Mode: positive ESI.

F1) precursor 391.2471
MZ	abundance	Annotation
71.0854	0.16	C5H11+
81.0697	0.23	C6H9+
95.0853	0.24	C7H11+
107.0853	0.18	C8H11+
109.1010	0.21	C8H13+
121.1009	0.20
123.0438	0.33	C7H7O2+
135.1165	0.18	C10H15+
149.0230	1.00	C8H5O3+
167.0335	0.14	C8H7O4+
191.1790	0.16	C14H23+
251.2001	0.28	C16H27O2+ (loss of C7H8O3)
373.2364	0.22	C23H33O4+ (loss of H2O)
391.2471	0.50	C23H35O5+ precursor
ID: Composition C23H35O5+; not identified further. (p = 1.00). RT 348 s.

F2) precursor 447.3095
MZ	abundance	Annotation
85.0646	0.43	C5H9O+
95.0853	0.41	C7H11+
107.0853	0.48	C8H11+
113.0594	0.40	C6H9O2+
121.1009	0.43
125.0958	0.92	C8H13O+
135.1165	0.48	C10H15+
139.0751	0.41	C8H11O2+
269.1894	0.53	C19H25O+ (loss of C8H18O4)
287.2000	0.39	C19H27O2+ (loss of C8H16O3)
392.0653	0.43
411.2879	0.43	C27H39O3+ (loss of 2 H2O)
429.2984	0.83	C27H41O4+ (loss of H2O)
447.3095	1.00	C27H43O5+ precursor
ID: Composition C27H43O5+; not identified further. (p = 1.00). RT 367 s.

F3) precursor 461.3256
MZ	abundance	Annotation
69.0698	0.16	C5H9+
71.0491	1.00	C4H7O+
81.0697	0.16	C6H9+
95.0853	0.18	C7H11+
107.0853	0.15	C8H11+
123.1166	0.21	C9H15+
133.1010	0.11	C10H13+
147.1165	0.11	C11H15+
189.0907	0.41	C12H13O2+
207.1008	0.25	C12H15O3+
283.1690	0.12
285.1843	0.12	C19H25O2+ (loss of C9H20O3)
425.3148	0.33
443.3261	0.51
ID: Composition C28H45O5+; not identified further. Class: Steroids and steroid derivatives. (p = 1.00). RT 369 s.

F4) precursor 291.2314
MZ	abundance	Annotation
81.0697	0.28	C6H9+
93.0697	0.33	C7H9+ (loss of C12H22O2)
95.0853	0.22	C7H11+ (loss of C12H20O2)
105.0697	0.21	C8H9+ (loss of C11H22O2)
107.0853	0.20	C8H11+ (loss of C11H20O2)
119.0853	0.22	C9H11+ (loss of C10H20O2)
121.1009	0.22
133.1009	0.29	C10H13+ (loss of C9H18O2)
147.1165	0.28	C11H15+ (loss of C8H16O2)
175.1477	0.19	C13H19+ (loss of C6H12O2)
217.1946	0.68	C16H25+ (loss of C3H6O2)
241.1945	0.23	C18H25+ (loss of CH6O2)
259.2051	0.43	C18H27O+ (loss of CH4O)
291.2310	1.00	C19H31O2+ precursor
ID: Composition C19H31O2+; not identified further. (p = 1.00). RT 367 s.

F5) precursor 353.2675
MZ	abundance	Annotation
67.0542	0.37	C5H7+
81.0697	0.58	C6H9+
93.0697	0.25	C7H9+
95.0853	0.57	C7H11+
107.0853	0.25	C8H11+
109.1010	0.40	C8H13+
121.1009	0.29
123.1165	0.25	C9H15+
135.1165	0.30	C10H15+
149.1321	0.22	C11H17+
173.1321	0.18	C13H17+ (loss of C8H20O4)
243.2101	0.28	C18H27+ (loss of C3H10O4)
261.2207	1.00	C18H29O+ (loss of C3H8O3)
353.2680	0.30	C21H37O4+ precursor
ID: [M+H]+ of MG 18:3, C21H36O4. (p = 0.93). RT 346 s.

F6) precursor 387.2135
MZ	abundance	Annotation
81.0697	0.01	C6H9+
95.0854	0.01	C7H11+
107.0852	0.01	C8H11+
109.1011	0.01	C8H13+
119.0853	0.01	C9H11+
121.1008	0.01
125.0958	0.01	C8H13O+
163.0362	0.03	C7H8NaO3+
201.1636	0.01	C15H21+ (loss of C6H11NaO5)
237.0728	0.09	C10H14NaO5+ (loss of C11H18)
246.1545	0.01
341.2077	0.14	C20H30NaO3+ (loss of CH2O2)
342.2107	0.02
387.2130	1.00	C21H32NaO5+ precursor
ID: Likely formula C21H32O5 ([M+Na]+, ion C21H32NaO5+). (p = 0.93). RT 327 s.

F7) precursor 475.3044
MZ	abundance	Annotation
81.0697	0.45	C6H9+
95.0853	0.50	C7H11+
107.0853	0.54	C8H11+
109.1010	0.84	C8H13+
125.0959	0.83	C8H13O+
127.1115	1.00	C8H15O+
147.1165	0.39	C11H15+
155.1062	0.47	C9H15O2+
159.1164	0.42	C12H15+
173.0957	0.71	C12H13O+
197.1322	0.42	C15H17+
393.2874	0.44
421.2839	0.49
439.2953	0.89
ID: Composition C28H43O6+; not identified further. (p = 0.98). RT 338 s.

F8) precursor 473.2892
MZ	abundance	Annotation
81.0697	0.45	C6H9+
93.0697	0.48	C7H9+
95.0854	0.53	C7H11+
107.0853	0.59	C8H11+
109.1010	0.69	C8H13+
121.1009	1.00
125.0959	0.90	C8H13O+
127.1115	0.83	C8H15O+
133.1009	0.42	C10H13+
145.1009	0.49	C11H13+
147.1165	0.40	C11H15+
155.1063	0.46	C9H15O2+
159.1164	0.52	C12H15+
163.1114	0.48	C11H15O+
ID: Composition C28H41O6+; not identified further. (p = 0.99). RT 322 s.

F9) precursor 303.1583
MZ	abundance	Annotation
69.0698	0.03	C5H9+
81.0698	0.04	C6H9+
93.0697	0.04	C7H9+
109.1010	0.03	C8H13+ (loss of C10H10O4)
113.0595	0.53	C6H9O2+ (loss of C12H14O2)
122.0809	0.05
133.1010	0.03	C10H13+ (loss of C8H10O4)
135.1166	0.03	C10H15+ (loss of C8H8O4)
155.0337	0.03	C7H7O4+ (loss of C11H16)
163.1113	0.08	C11H15O+ (loss of C7H8O3)
181.0491	0.19	C9H9O4+ (loss of C9H14)
234.0879	0.03
248.1038	0.24	C14H16O4+•
303.1584	1.00	C18H23O4+ precursor
ID: Composition C18H23O4+; not identified further. (p = 0.98). RT 335 s.

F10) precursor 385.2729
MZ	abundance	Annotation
81.0697	0.93	C6H9+
93.0697	0.67	C7H9+
95.0853	1.00	C7H11+
107.0853	0.97	C8H11+
109.1010	0.67	C8H13+
119.0853	0.51	C9H11+
121.1010	0.72
133.1009	0.42	C10H13+
135.1165	0.59	C10H15+
147.1164	0.46	C11H15+
149.1321	0.62	C11H17+
215.1789	0.45	C16H23+ (loss of C9H14O3)
367.2623	0.55	C25H35O2+ (loss of H2O)
385.2728	0.92	C25H37O3+ precursor
ID: Composition C25H37O3+; not identified further. (p = 1.00). RT 334 s.

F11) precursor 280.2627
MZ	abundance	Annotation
67.0542	0.09	C5H7+
69.0698	0.08	C5H9+
79.0541	0.04	C6H7+
81.0698	0.10	C6H9+ (loss of C12H25NO)
83.0854	0.06	C6H11+ (loss of C12H23NO)
93.0697	0.05	C7H9+ (loss of C11H25NO)
95.0853	0.11	C7H11+ (loss of C11H23NO)
107.0853	0.04	C8H11+ (loss of C10H23NO)
109.1010	0.05	C8H13+ (loss of C10H21NO)
121.1010	0.04
133.0646	0.07
250.2525	0.07	C17H32N+ (loss of CH2O)
262.2523	0.05	C18H32N+ (loss of H2O)
280.2627	1.00	C18H34NO+ precursor
ID: Composition C18H34NO+; not identified further. (p = 0.99). RT 356 s.

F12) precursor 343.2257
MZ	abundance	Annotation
67.0542	0.17	C5H7+
81.0698	0.09	C6H9+
95.0489	0.20	C6H7O+
107.0853	0.11	C8H11+
109.1010	1.00	C8H13+
123.0438	0.19	C7H7O2+
145.1009	0.12	C11H13+ (loss of C11H18O3)
147.1165	0.12	C11H15+ (loss of C11H16O3)
155.0700	0.14	C8H11O3+ (loss of C14H20)
171.1375	0.11	C10H19O2+ (loss of C12H12O)
187.1478	0.10	C14H19+ (loss of C8H12O3)
189.1634	0.11	C14H21+ (loss of C8H10O3)
261.1477	0.09	C16H21O3+ (loss of C6H10)
343.2258	0.30	C22H31O3+ precursor
ID: Composition C22H31O3+; not identified further. (p = 1.00). RT 334 s.

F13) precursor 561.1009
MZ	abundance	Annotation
245.0439	0.15	C13H9O5+
273.0387	0.24	C14H9O6+
285.0387	0.14	C15H9O6+
325.0334	0.10	C17H9O7+
469.0915	0.11	C27H17O8+ (loss of C2H4O4)
481.0909	0.32	C28H17O8+ (loss of CH4O4)
497.0855	0.48	C28H17O9+ (loss of CH2O2 + H2O)
499.1015	0.24	C28H19O9+ (loss of CH2O3)
515.0964	0.17	C28H19O10+ (loss of CH2O2)
525.0803	0.23	C29H17O10+ (loss of 2 H2O)
543.0910	0.57	C29H19O11+ (loss of H2O)
543.3262	0.11
544.0951	0.09
561.1010	1.00	C29H21O12+ precursor
ID: Composition C29H21O12+; not identified further. (p = 0.99). RT 339 s.

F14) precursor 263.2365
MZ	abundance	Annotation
67.0542	0.43	C5H7+ (loss of C13H24O)
81.0697	0.71	C6H9+ (loss of C12H22O)
83.0854	0.16	C6H11+ (loss of C12H20O)
93.0697	0.14	C7H9+ (loss of C11H22O)
95.0853	0.73	C7H11+ (loss of C11H20O)
107.0853	0.14	C8H11+ (loss of C10H20O)
109.1010	0.50	C8H13+ (loss of C10H18O)
121.1010	0.19
123.1166	0.28	C9H15+ (loss of C9H16O)
133.1009	0.18	C10H13+ (loss of C8H18O)
161.1321	0.15	C12H17+ (loss of C6H14O)
165.1635	0.13	C12H21+ (loss of C6H10O)
245.2259	0.46	C18H29+ (loss of H2O)
263.2364	1.00	C18H31O+ precursor
ID: Composition C18H31O+; not identified further. (p = 1.00). RT 362 s.

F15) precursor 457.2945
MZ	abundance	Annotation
95.0853	0.07	C7H11+
107.0853	0.07	C8H11+
109.1010	0.09	C8H13+
173.0957	0.21	C12H13O+
265.1582	0.11	C19H21O+ (loss of C9H20O4)
266.1657	0.10
283.1689	0.07	C19H23O2+ (loss of C9H18O3)
284.1763	0.27	C19H24O2+•
379.2620	0.11	C26H35O2+ (loss of C2H6O3)
393.2780	0.08	C27H37O2+ (loss of CH2O2 + H2O)
421.2721	0.08	C28H37O3+ (loss of 2 H2O)
439.2830	1.00	C28H39O4+ (loss of H2O)
440.2865	0.18
457.2939	0.97	C28H41O5+ precursor
ID: Composition C28H41O5+; not identified further. (p = 0.99). RT 342 s.

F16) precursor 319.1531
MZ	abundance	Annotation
60.0446	0.02
79.0540	0.02	C6H7+
171.0285	0.02	C7H7O5+ (loss of C11H16)
179.0334	0.08	C9H7O4+ (loss of C9H16O)
197.0441	0.10	C9H9O5+ (loss of C9H14)
229.1581	0.02	C16H21O+ (loss of C2H2O4)
245.0802	0.02	C14H13O4+ (loss of C4H10O)
246.0880	0.14	C14H14O4+•
247.0928	0.02
257.1530	0.09	C17H21O2+ (loss of CH2O3)
264.0984	0.02
301.1425	0.24	C18H21O4+ (loss of H2O)
302.1462	0.03
319.1531	1.00	C18H23O5+ precursor
ID: Likely formula C18H22O5 ([M+H]+, ion C18H23O5+). (p = 0.94). RT 339 s.

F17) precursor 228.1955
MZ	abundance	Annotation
55.0544	0.16	C4H7+ (loss of C9H19NO2)
67.0542	0.27	C5H7+ (loss of C8H19NO2)
69.0698	0.23	C5H9+ (loss of C8H17NO2)
81.0697	0.42	C6H9+ (loss of C7H17NO2)
83.0853	0.45	C6H11+ (loss of C7H15NO2)
95.0853	1.00	C7H11+ (loss of C6H15NO2)
97.1010	0.31	C7H13+ (loss of C6H13NO2)
109.1010	0.78	C8H13+ (loss of C5H13NO2)
119.0853	0.18	C9H11+ (loss of C4H15NO2)
133.1010	0.22	C10H13+ (loss of C3H13NO2)
151.1478	0.14	C11H19+ (loss of C2H7NO2)
175.1478	0.76	C13H19+ (loss of 2 H2O + NH3)
193.1584	0.39	C13H21O+ (loss of H2O + NH3)
228.1962	0.20	C13H26NO2+ precursor
ID: Composition C13H26NO2+; not identified further. (p = 1.00). RT 330 s.

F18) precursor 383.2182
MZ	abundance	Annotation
177.0518	0.32	C8H10NaO3+
229.1558	0.49	C14H22NaO+ (loss of C8H10O3)
230.1593	0.04
341.1350	0.07
342.1388	0.03
383.2182	1.00	C22H32NaO4+ precursor
ID: Likely formula C22H32O4 ([M+Na]+, ion C22H32NaO4+). (p = 0.96). RT 341 s.

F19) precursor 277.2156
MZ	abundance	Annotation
67.0542	0.16	C5H7+
81.0697	0.22	C6H9+ (loss of C12H20O2)
93.0697	0.26	C7H9+ (loss of C11H20O2)
95.0853	0.15	C7H11+ (loss of C11H18O2)
107.0853	0.17	C8H11+ (loss of C10H18O2)
119.0853	0.13	C9H11+ (loss of C9H18O2)
121.1009	0.19
133.1009	0.18	C10H13+ (loss of C8H16O2)
147.1165	0.18	C11H15+ (loss of C7H14O2)
149.1321	0.13	C11H17+ (loss of C7H12O2)
207.1375	0.15	C13H19O2+ (loss of C5H10)
217.1945	0.24	C16H25+ (loss of C2H4O2)
259.2051	0.14	C18H27O+ (loss of H2O)
277.2155	1.00	C18H29O2+ precursor
ID: Composition C18H29O2+; not identified further. (p = 1.00). RT 324 s.

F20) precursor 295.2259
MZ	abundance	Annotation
67.0542	0.69	C5H7+
69.0698	0.34	C5H9+
79.0541	0.28	C6H7+
81.0697	0.75	C6H9+
93.0697	0.69	C7H9+
95.0853	0.57	C7H11+
107.0853	0.47	C8H11+ (loss of C10H20O3)
109.1009	0.45	C8H13+ (loss of C10H18O3)
119.0853	0.30	C9H11+ (loss of C9H20O3)
121.1009	0.47
133.1009	0.37	C10H13+ (loss of C8H18O3)
135.1165	0.28	C10H15+ (loss of C8H16O3)
147.1165	0.32	C11H15+ (loss of C7H16O3)
277.2155	1.00	C18H29O2+ (loss of H2O)
ID: Composition C18H31O3+; not identified further. (p = 1.00). RT 323 s.

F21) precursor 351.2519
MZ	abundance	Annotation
67.0542	0.27	C5H7+
71.0855	0.50	C5H11+
81.0697	0.40	C6H9+
93.0697	0.42	C7H9+
95.0853	0.37	C7H11+
99.0803	0.45	C6H11O+
107.0853	0.28	C8H11+
119.0853	0.23	C9H11+
121.1009	0.32
135.1166	0.33	C10H15+
137.0959	0.25	C9H13O+
179.1427	1.00	C12H19O+ (loss of C9H16O3)
277.2156	0.44	C18H29O2+ (loss of C3H6O2)
351.2534	0.46	C21H35O4+ precursor
ID: Composition C21H35O4+; not identified further. (p = 1.00). RT 372 s.

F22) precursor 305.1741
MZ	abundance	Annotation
113.0594	0.29	C6H9O2+ (loss of C12H16O2)
133.1009	0.05	C10H13+ (loss of C8H12O4)
139.0386	0.06	C7H7O3+ (loss of C11H18O)
161.1321	0.05	C12H17+ (loss of C6H8O4)
165.0542	0.45	C9H9O3+ (loss of C9H16O)
205.0854	0.05	C12H13O3+ (loss of C6H12O)
231.1011	0.06	C14H15O3+ (loss of C4H10O)
232.1086	0.07
287.1634	1.00	C18H23O3+ (loss of H2O)
288.1669	0.12
ID: Composition C18H25O4+; not identified further. (p = 1.00). RT 320 s.

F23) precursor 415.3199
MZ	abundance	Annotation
69.0698	0.14
107.0854	0.07	C8H11+
109.1010	0.07	C8H13+
119.0853	1.00	C9H11+
120.0887	0.06
121.1009	0.11
125.0959	0.14	C8H13O+
147.1165	0.08	C11H15+
157.1009	0.14	C12H13+
159.1165	0.08	C12H15+
253.1946	0.42	C19H25+ (loss of C8H18O3)
271.2051	0.80	C19H27O+ (loss of C8H16O2)
272.2085	0.11
415.3207	0.21	C27H43O3+ precursor
ID: [M+H]+ of C27H42O3. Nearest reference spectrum diosgenin, CC1CCC2(OC1)OC1CC3C4CC=C5CC(O)CCC5(C)C4CCC3(C)C1C2C; the fit is partial, so an isomer is as likely. RT 369 s.

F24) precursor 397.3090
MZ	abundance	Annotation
69.0698	0.25	C5H9+
81.0697	0.12	C6H9+
109.1010	0.13	C8H13+
119.0853	0.46	C9H11+
147.1165	0.18	C11H15+
157.1008	0.11	C12H13+
159.1165	0.12	C12H15+
161.1321	0.14	C12H17+
215.1789	0.18	C16H23+ (loss of C11H18O2)
253.1946	1.00	C19H25+ (loss of C8H16O2)
254.1979	0.13
283.2415	0.12	C21H31+ (loss of C6H10O2)
379.2993	0.12	C27H39O+ (loss of H2O)
397.3092	0.49	C27H41O2+ precursor
ID: Composition C27H41O2+; not identified further. (p = 1.00). RT 352 s.

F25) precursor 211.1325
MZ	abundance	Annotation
57.0701	0.77	C4H9+ (loss of C8H10O3)
81.0334	1.00	C5H5O+ (loss of C7H14O2)
81.0697	0.26	C6H9+ (loss of C6H10O3)
83.0490	0.30	C5H7O+ (loss of C7H12O2)
83.0853	0.47	C6H11+ (loss of C6H8O3)
95.0489	0.39	C6H7O+ (loss of C6H12O2)
119.0853	0.21	C9H11+ (loss of C3H8O3)
147.1165	0.26	C11H15+ (loss of CH2O2 + H2O)
157.1009	0.25	C12H13+ (loss of 3 H2O)
159.0285	0.22
170.0810	0.32
175.1113	0.30	C12H15O+ (loss of 2 H2O)
193.1220	0.83	C12H17O2+ (loss of H2O)
211.1323	0.45	C12H19O3+ precursor
ID: Composition C12H19O3+; not identified further. (p = 1.00). RT 333 s.

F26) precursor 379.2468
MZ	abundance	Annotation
81.0698	0.13	C6H9+
95.0490	0.20	C6H7O+
95.0854	0.10	C7H11+
107.0854	0.11	C8H11+
109.1011	0.10	C8H13+
121.1010	0.12
137.0596	0.14	C8H9O2+
147.1166	0.10	C11H15+
151.0750	0.17	C9H11O2+
157.0493	0.11	C7H9O4+
177.0904	0.13	C11H13O2+
179.0699	0.27	C10H11O3+
211.0961	1.00	C11H15O4+ (loss of C11H20O)
229.1063	0.10	C11H17O5+ (loss of C11H18)
ID: Composition C22H35O5+; not identified further. (p = 1.00). RT 353 s.

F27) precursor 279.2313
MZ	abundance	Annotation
67.0542	0.51	C5H7+
71.0854	0.24	C5H11+
81.0697	0.76	C6H9+ (loss of C12H22O2)
85.1010	0.23	C6H13+ (loss of C12H18O2)
93.0697	0.18	C7H9+ (loss of C11H22O2)
95.0853	0.75	C7H11+ (loss of C11H20O2)
99.0802	0.28	C6H11O+ (loss of C12H20O)
107.0853	0.19	C8H11+ (loss of C10H20O2)
109.1010	0.35	C8H13+ (loss of C10H18O2)
113.0958	0.29	C7H13O+ (loss of C11H18O)
121.1009	0.19
123.1166	0.22	C9H15+ (loss of C9H16O2)
147.1165	0.19	C11H15+ (loss of C7H16O2)
279.2312	1.00	C18H31O2+ precursor
ID: Composition C18H31O2+; not identified further. (p = 1.00). RT 344 s.

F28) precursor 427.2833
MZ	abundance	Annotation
67.0542	0.06	C5H7+
69.0698	0.05	C5H9+
85.0646	0.23	C5H9O+
113.0594	0.13	C6H9O2+
143.0852	0.27	C11H11+
171.1164	0.10	C13H15+
249.1631	0.11	C19H21+ (loss of C8H18O4)
267.1737	0.21	C19H23O+ (loss of C8H16O3)
285.1841	1.00	C19H25O2+ (loss of C8H14O2)
286.1879	0.13
313.2159	0.06	C21H29O2+ (loss of C6H10O2)
391.2621	0.08	C27H35O2+ (loss of 2 H2O)
409.2719	0.12	C27H37O3+ (loss of H2O)
427.2824	0.43	C27H39O4+ precursor
ID: Composition C27H39O4+; not identified further. (p = 1.00). RT 324 s.

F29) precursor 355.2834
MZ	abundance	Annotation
67.0542	0.51	C5H7+
69.0698	0.35	C5H9+
81.0697	0.90	C6H9+
83.0853	0.37	C6H11+
95.0853	0.96	C7H11+
97.1010	0.35	C7H13+
109.1010	0.65	C8H13+
121.1010	0.40
123.1166	0.44	C9H15+
161.1321	0.28	C12H17+ (loss of C9H22O4)
163.1477	0.28	C12H19+ (loss of C9H20O4)
245.2259	0.89	C18H29+ (loss of C3H10O4)
263.2365	1.00	C18H31O+ (loss of C3H8O3)
337.2728	0.68	C21H37O3+ (loss of H2O)
ID: Composition C21H39O4+; not identified further. (p = 1.00). RT 363 s.

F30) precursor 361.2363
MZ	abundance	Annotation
81.0697	0.17	C6H9+
95.0489	0.38	C6H7O+
107.0853	0.17	C8H11+
109.1010	1.00	C8H13+
123.0438	0.35	C7H7O2+
145.1009	0.23	C11H13+
147.1165	0.21	C11H15+
155.0699	0.28	C8H11O3+
187.1478	0.27	C14H19+ (loss of C8H14O4)
189.1635	0.26	C14H21+ (loss of C8H12O4)
235.1319	0.17	C14H19O3+ (loss of C8H14O)
311.1998	0.18	C21H27O2+ (loss of CH6O2)
325.2148	0.18	C22H29O2+ (loss of 2 H2O)
343.2257	0.64	C22H31O3+ (loss of H2O)
ID: Composition C22H33O4+; not identified further. (p = 1.00). RT 347 s.

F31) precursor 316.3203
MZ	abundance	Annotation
57.0701	0.04	C4H9+
70.0651	0.03
71.0855	0.03	C5H11+
85.1010	0.02	C6H13+
88.0755	0.09
106.0861	0.21
298.3095	0.01	C19H40NO+ (loss of H2O)
316.3202	1.00	C19H42NO2+ precursor
ID: Composition C19H42NO2+; not identified further. (p = 1.00). RT 373 s.

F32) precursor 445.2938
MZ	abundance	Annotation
85.0637	0.13	C5H9O+
113.0594	0.11	C6H9O2+
143.0852	0.12	C11H11+
191.1062	0.11	C12H15O2+
225.1633	0.08	C17H21+
249.1632	0.07
267.1737	0.18	C19H23O+ (loss of C8H18O4)
285.1842	1.00	C19H25O2+ (loss of C8H16O3)
286.1880	0.14
303.1943	0.08	C19H27O3+ (loss of C8H14O2)
369.2413	0.07	C24H33O3+ (loss of C3H8O2)
409.2722	0.11	C27H37O3+ (loss of 2 H2O)
427.2829	0.31	C27H39O4+ (loss of H2O)
445.2986	0.10	C27H41O5+ precursor
ID: Composition C27H41O5+; not identified further. (p = 1.00). RT 324 s.

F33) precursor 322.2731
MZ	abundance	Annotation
62.0601	1.00	C2H8NO+
67.0542	0.06	C5H7+
81.0697	0.10	C6H9+
93.0697	0.05	C7H9+
95.0853	0.10	C7H11+
107.0853	0.05	C8H11+
109.1010	0.05	C8H13+
121.1009	0.05
135.1165	0.04	C10H15+ (loss of C10H21NO2)
177.1633	0.04	C13H21+ (loss of C7H15NO2)
243.2103	0.06	C18H27+ (loss of C2H9NO2)
261.2207	0.07	C18H29O+ (loss of C2H7NO)
322.2732	0.51	C20H36NO2+ precursor
ID: Composition C20H36NO2+; not identified further. (p = 1.00). RT 366 s.

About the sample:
Species: Alternaria
MS platform: Q Exactive
Run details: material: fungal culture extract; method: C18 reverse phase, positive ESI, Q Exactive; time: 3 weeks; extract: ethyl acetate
Dataset: Chemical and Genetic Fungal Diversity
Keywords: LCMS, ALTERNARIA
